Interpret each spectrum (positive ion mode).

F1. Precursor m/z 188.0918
171.0653 999 (C8H11O4+ loss of NH3) | 153.0547 338 (C8H9O3+ loss of H2O + NH3) | 109.0649 245 (C7H9O+ loss of CH5NO3) | 135.0441 149 (C8H7O2+ loss of 2 H2O + NH3) | 125.0598 111 | 107.0492 102 (C7H7O+ loss of CH7NO3) | 79.0544 49 (C6H7+) | 115.0755 49 (C6H11O2+ loss of C2H3NO2) | 97.0649 45 (C6H9O+ loss of C2H5NO3) | 170.1541 42
-> Ion C8H14NO4+, likely [M+NH4]+ of C8H10O4; structure open. Retention 2.7 min.

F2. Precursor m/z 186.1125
151.0755 999 (C9H11O2+ loss of H2O + NH3) | 123.0805 688 | 126.0631 536 | 125.0597 237 | 168.1016 209 (C9H14NO2+ loss of H2O) | 105.0699 186 (C8H9+ loss of CH7NO3) | 95.0855 114 (C7H11+ loss of C2H5NO3) | 140.0788 93 | 112.0838 76 | 169.0860 72 (C9H13O3+ loss of NH3)
-> The ion is C9H16NO3+. Retention 2.7 min.

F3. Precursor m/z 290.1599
255.1229 999 (C13H19O5+ loss of H2O + NH3) | 237.1123 945 (C13H17O4+ loss of 2 H2O + NH3) | 125.0598 835 | 209.1173 503 (C12H17O3+ loss of CH7NO3) | 219.1018 469 (C13H15O3+ loss of H9NO3) | 273.1334 399 (C13H21O6+ loss of NH3) | 191.1068 340 (C12H15O2+ loss of CH9NO4) | 195.1017 238 (C11H15O3+ loss of C2H9NO3) | 99.0441 182 (C5H7O2+) | 173.0962 178 (C12H13O+)
-> Ion C13H24NO6+, likely [M+NH4]+ of C13H20O6; structure open. Retention 2.8 min.

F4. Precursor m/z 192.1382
192.1384 999 (C12H18NO+ precursor) | 136.0758 205 (C8H10NO+ loss of C4H8) | 119.0493 200 (C8H7O+ loss of C4H11N) | 110.0965 86 (C7H12N+ loss of C5H6O) | 147.1169 64 (C11H15+ loss of CH3NO) | 160.0507 25 | 83.0494 20 (C5H7O+) | 114.0915 12 (C6H12NO+ loss of C6H6) | 100.0757 12 (C5H10NO+ loss of C7H8) | 174.0910 9
-> Ion C12H18NO+, likely [M+H]+ of C12H17NO; structure open. Retention 2.8 min.

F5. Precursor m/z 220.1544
116.1070 999 (C6H14NO+) | 98.0965 632 (C6H12N+) | 220.1547 114 (C10H22NO4+ precursor) | 178.1075 64 (C7H16NO4+ loss of C3H6) | 103.0390 61 (C4H7O3+)
-> The ion is C10H22NO4+. Retention 2.8 min.

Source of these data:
Source given for the study: environmental samples
Acquired on: Q Exactive
Study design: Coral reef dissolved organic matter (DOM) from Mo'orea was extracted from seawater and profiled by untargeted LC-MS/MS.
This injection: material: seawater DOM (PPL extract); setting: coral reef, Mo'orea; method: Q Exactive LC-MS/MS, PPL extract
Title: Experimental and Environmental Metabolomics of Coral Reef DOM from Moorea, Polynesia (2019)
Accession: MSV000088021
